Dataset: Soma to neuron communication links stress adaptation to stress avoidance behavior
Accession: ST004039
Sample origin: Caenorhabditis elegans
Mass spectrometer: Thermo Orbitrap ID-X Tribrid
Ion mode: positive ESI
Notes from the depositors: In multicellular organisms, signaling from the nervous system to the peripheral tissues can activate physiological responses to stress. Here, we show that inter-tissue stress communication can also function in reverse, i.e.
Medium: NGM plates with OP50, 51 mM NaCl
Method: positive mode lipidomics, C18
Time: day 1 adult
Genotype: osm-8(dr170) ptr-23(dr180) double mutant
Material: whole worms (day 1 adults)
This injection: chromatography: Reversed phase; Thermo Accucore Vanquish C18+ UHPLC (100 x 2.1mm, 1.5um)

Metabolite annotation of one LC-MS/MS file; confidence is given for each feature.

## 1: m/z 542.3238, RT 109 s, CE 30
>15%: 104.1068 [C5H14NO+],184.0732 [C5H15NO4P+] | <15%: 86.0962 [C5H12N+],124.9994,524.3133 [C28H47NO6P+ (loss of H2O)],542.3234 [C28H49NO7P+ precursor]
Annotation: [M+H]+ of LPC 20:5, C28H48NO7P (rule-based lipid annotation). The chain is known only by its carbons and double bonds.

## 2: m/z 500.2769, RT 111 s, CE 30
>15%: 93.0696 [C7H9+],95.0853 [C7H11+],119.0852 [C9H11+],131.0852 [C10H11+],359.2577 [C23H35O3+] | <15%: 67.0541 [C5H7+],79.0540 [C6H7+],81.0697 [C6H9+],91.0540 [C7H7+],105.0696 [C8H9+],107.0852 [C8H11+],117.0695 [C9H9+],121.1009 [C9H13+],129.0544 [C6H9O3+],133.1008 [C10H13+],145.1009 [C11H13+],159.1165 [C12H15+],201.1634 [C15H21+]
Annotation: lysophosphatidylethanolamine; LPE 20:5; C25H42NO7P; [M+H]+.

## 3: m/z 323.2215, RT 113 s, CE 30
>15%: 59.0491 [C3H7O+],83.0491 [C5H7O+],95.0854 [C7H11+],109.1013 [C8H13+],111.0803 [C7H11O+],121.1011 [C9H13+],123.0802 [C8H11O+],123.1158 [C9H15+],127.1115 [C8H15O+],135.1165 [C10H15+],137.1328 [C10H17+],139.1107 [C9H15O+],161.1326 [C12H17+],179.1426 [C12H19O+],181.1229 [C11H17O2+],197.1544,305.2473 | <15%: 116.0945
Annotation: Ion formula C19H31O4+; adduct and structure open.

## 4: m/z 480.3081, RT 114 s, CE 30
>15%: 104.1068 [C5H14NO+],184.0732 [C5H15NO4P+],480.3084 [C23H47NO7P+ precursor] | <15%: 86.0962 [C5H12N+],297.2420,462.2978 [C23H45NO6P+ (loss of H2O)]
Annotation: Fragments are those of a lysophosphatidylcholine. Mass fits LPC 15:1, C23H46NO7P, as [M+H]+. The chain is known only by its carbons and double bonds.

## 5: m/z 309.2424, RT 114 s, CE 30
>15%: 54.0424,69.0700 [C5H9+],121.1009 [C9H13+],183.1374 [C11H19O2+]
Annotation: Ion formula C19H33O3+; adduct and structure open.
Candidates for C19H32O3 [M+H]+, with the chance of each: 3-[(E)-dodec-10-enoyl]-4,6-dimethyloxan-2-one, CC=CCCCCCCCCC(=O)C1C(=O)OC(C)CC1C: 0.13; CCC(C)CC(C)CC(C)C=C(C)C1=C(C)C(=O)C(C)(O)O1: 0.05; none of these: 0.82

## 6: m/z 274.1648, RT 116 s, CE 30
>15%: 60.0439,98.0965,101.0597 [C5H9O2+],111.0804 [C7H11O+],113.0599 [C6H9O2+],193.1229 [C12H17O2+ (loss of CH7NO3)],211.1342,221.1184,239.1280 [C13H19O4+ (loss of H2O + NH3)],256.2632,257.1398
Annotation: Ion formula C13H24NO5+; adduct and structure open.

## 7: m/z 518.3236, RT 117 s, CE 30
>15%: 104.1068 [C5H14NO+],184.0732 [C5H15NO4P+],518.3232 [C26H49NO7P+ precursor] | <15%: 86.0962 [C5H12N+],124.9994,500.3130 [C26H47NO6P+ (loss of H2O)]
Annotation: [M+H]+ of LPC 18:3, C26H48NO7P (rule-based lipid annotation).

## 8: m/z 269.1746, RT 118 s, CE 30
>15%: 69.0698 [C5H9+],83.0857 [C6H11+],95.0852 [C7H11+],109.1010 [C8H13+],111.1171 [C8H15+],121.1002 [C9H13+],123.1168 [C9H15+],151.1496,165.0910 [C10H13O2+],237.0500
Annotation: Ion formula C15H25O4+; adduct and structure open.

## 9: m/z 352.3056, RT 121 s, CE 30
>15%: 57.0700 [C4H9+],61.9241,71.0854 [C5H11+],74.0963,85.1009 [C6H13+],89.0596,95.0854 [C7H11+],101.0594 [C5H9O2+],111.0808 [C7H11O+],133.0858,195.1225 [C8H19O5+]
Annotation: Ion formula C18H42NO5+; adduct and structure open.

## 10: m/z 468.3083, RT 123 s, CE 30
>15%: 104.1067 [C5H14NO+],184.0731 [C5H15NO4P+],468.3091 [C22H47NO7P+ precursor] | <15%: 86.0961 [C5H12N+],105.1105,185.0770,258.1100,285.2441,450.2969 [C22H45NO6P+ (loss of H2O)]
Annotation: Lipid: LPC 14:0 (C22H46NO7P, [M+H]+).

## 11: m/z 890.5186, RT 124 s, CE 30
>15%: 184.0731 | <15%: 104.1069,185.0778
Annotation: Not annotated.

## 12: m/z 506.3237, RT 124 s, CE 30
>15%: 104.1067 [C5H14NO+],184.0731 [C5H15NO4P+],506.3227 [C25H49NO7P+ precursor] | <15%: 77.0810,86.0964 [C5H12N+],88.1123,99.0432,112.0020,178.9417,184.0523,258.1121,488.3135 [C25H47NO6P+ (loss of H2O)],489.5621
Annotation: [M+H]+ of LPC 17:2, C25H48NO7P (rule-based lipid annotation).

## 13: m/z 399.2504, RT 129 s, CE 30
>15%: 52.0728,55.0541 [C4H7+],57.0698 [C4H9+ (piece *CCCC)],83.0856 [C6H11+],101.0964 [C6H13O+ (piece *CCOCCCC)],113.0591 [C6H9O2+],143.0104 [C2H8O5P+],199.0728 [C6H16O5P+],299.1611 [C12H28O6P+ (piece *OP(=O)(OCCOCCCC)OCCOCCCC)]
Annotation: C18H39O7P, seen as [M+H]+; assigned to Tri(butoxyethyl)phosphate, CCCCOCCOP(=O)(OCCOCCCC)OCCOCCCC. Likely class: Organic phosphoric acids and derivatives.
Candidates for C18H39O7P [M+H]+, with the chance of each: Tri(butoxyethyl)phosphate, CCCCOCCOP(=O)(OCCOCCCC)OCCOCCCC: 0.95; none of these: 0.05

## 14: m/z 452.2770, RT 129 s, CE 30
>15%: 311.2580 [C19H35O3+] | <15%: 83.0856 [C6H11+],88.1118 [C5H14N+],95.0855 [C7H11+],115.0751 [C6H11O2+],135.1177,237.2207 [C16H29O+],278.7523,325.9186,334.9166,410.7614
Annotation: LPE 16:1, C21H42NO7P, [M+H]+; lysophosphatidylethanolamine by its class-specific fragments. Double-bond position and branching are not determined.

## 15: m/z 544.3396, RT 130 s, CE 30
>15%: 104.1068 [C5H14NO+],184.0732 [C5H15NO4P+] | <15%: 86.0962 [C5H12N+],526.3286 [C28H49NO6P+ (loss of H2O)],544.3394 [C28H51NO7P+ precursor]
Annotation: [M+H]+ of LPC 20:4, C28H50NO7P (rule-based lipid annotation).

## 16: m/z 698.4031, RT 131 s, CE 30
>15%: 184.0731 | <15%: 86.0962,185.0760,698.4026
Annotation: Unknown.

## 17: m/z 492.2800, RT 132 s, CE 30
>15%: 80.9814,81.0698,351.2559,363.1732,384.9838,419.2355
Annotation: Unassigned.

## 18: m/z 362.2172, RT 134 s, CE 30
>15%: 55.0545 [C4H7+],97.0646 [C6H9O+],99.0438 [C5H7O2+],101.0594 [C5H9O2+],113.0594 [C6H9O2+],255.9863,280.8832,322.1224
Annotation: Ion formula C17H32NO7+; adduct and structure open.
Candidates for C17H28O7 [M+NH4]+, with the chance of each: [6-oxo-6-(2-prop-2-enoyloxyethoxy)hexyl] 6-hydroxyhexanoate, C=CC(=O)OCCOC(=O)CCCCCOC(=O)CCCCCO: 0.11; C=CC(=O)OCCCOC(C1COC(C)(C)O1)C1COC(C)(C)O1: 0.04; none of these: 0.85

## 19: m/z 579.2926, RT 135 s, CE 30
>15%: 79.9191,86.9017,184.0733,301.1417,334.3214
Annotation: Unassigned.

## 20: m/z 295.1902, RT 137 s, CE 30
>15%: 71.0497 [C4H7O+],91.0054,95.0855 [C7H11+],109.1011 [C8H13+],123.1166 [C9H15+],127.1115 [C8H15O+],137.1320 [C10H17+],198.9823,199.9902,277.2159
Annotation: Ion formula C17H27O4+; adduct and structure open.

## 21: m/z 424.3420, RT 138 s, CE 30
>15%: 60.0808 [C3H10N+],85.0281 [C4H5O2+],424.3424 [C25H46NO4+ precursor] | <15%: 69.0694 [C5H9+],73.8738,80.9144,97.0646 [C6H9O+],97.1006 [C7H13+],123.0806 [C8H11O+],171.8636,327.0025,345.0131
Annotation: Ion formula C25H46NO4+; adduct and structure open. Likely class: Fatty Acyls.

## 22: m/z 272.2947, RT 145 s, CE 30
>15%: 254.2840 [C17H36N+ (loss of H2O)],272.2950 [C17H38NO+ precursor] | <15%: 111.0443,167.1069,187.1897,209.1164,237.1127,255.1232
Annotation: Likely formula C17H37NO ([M+H]+, ion C17H38NO+).

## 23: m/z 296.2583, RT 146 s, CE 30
>15%: 62.0600 [C2H8NO+] | <15%: 95.0856 [C7H11+],101.9752,104.0333,178.8280,210.9724,211.8353
Annotation: Level 3: NAE 16:2 | C18H33NO2 | [M+H]+.

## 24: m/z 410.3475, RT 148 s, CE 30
>15%: 57.0697 [C4H9+],71.0854 [C5H11+],83.0854 [C6H11+],85.1010 [C6H13+],89.0595,133.0855,195.1222 [C8H19O5+],307.2575
Annotation: Likely formula C21H44O6 ([M+NH4]+, ion C21H48NO6+).
Candidates for C21H44O6 [M+NH4]+, with the chance of each: CCCCCCCCCCOCC(C)OCCOCCOCCOCCO (in silico): 0.09; CCCCCCCCCCOCCCOCCOCCOCCOCCO (in silico): 0.05; none of these: 0.86

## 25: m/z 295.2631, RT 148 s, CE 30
>15%: 57.0696 [C4H9+],62.0601,95.0853 [C7H11+],99.0439 [C5H7O2+],109.1008 [C8H13+],123.0804 [C8H11O+],123.1164 [C9H15+],128.9187,137.0965 [C9H13O+],137.1336,180.9265
Annotation: Ion formula C19H35O2+; adduct and structure open.

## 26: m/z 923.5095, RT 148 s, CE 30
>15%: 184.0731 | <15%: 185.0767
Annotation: No annotation.

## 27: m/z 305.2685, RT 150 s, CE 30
>15%: 57.0698 [C4H9+],71.0853 [C5H11+],83.0854 [C6H11+],85.1010 [C6H13+] | <15%: 111.8598,197.9014
Annotation: Likely formula C17H36O4 ([M+H]+, ion C17H37O4+). Likely class: Organooxygen compounds.
Candidates for C17H36O4 [M+H]+, with the chance of each: 2-[2-(2-undecoxyethoxy)ethoxy]ethanol, CCCCCCCCCCCOCCOCCOCCO: 0.17; 2-[2-[2-(8-methyldecoxy)ethoxy]ethoxy]ethanol, CCC(C)CCCCCCCOCCOCCOCCO: 0.13; none of these: 0.70

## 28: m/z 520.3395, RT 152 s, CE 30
>15%: 104.1068 [C5H14NO+],184.0732 [C5H15NO4P+],520.3392 [C26H51NO7P+ precursor] | <15%: 86.0962 [C5H12N+],337.2733,502.3288 [C26H49NO6P+ (loss of H2O)]
Annotation: [M+H]+ of LPC 18:2, C26H50NO7P (rule-based lipid annotation). Double-bond position and branching are not determined.

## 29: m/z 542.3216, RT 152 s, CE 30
>15%: 104.1067 [C5H14NO+],146.9813 [C2H5NaO4P+],483.2481 [C23H41NaO7P+ (loss of C3H9N)] | <15%: 86.0962 [C5H12N+],184.0735,285.2157,337.2729 [C21H37O3+],443.2324,484.2557,542.3213 [C26H50NNaO7P+ precursor]
Annotation: Likely formula C26H50NO7P ([M+Na]+, ion C26H50NNaO7P+). Likely class: Glycerophospholipids.
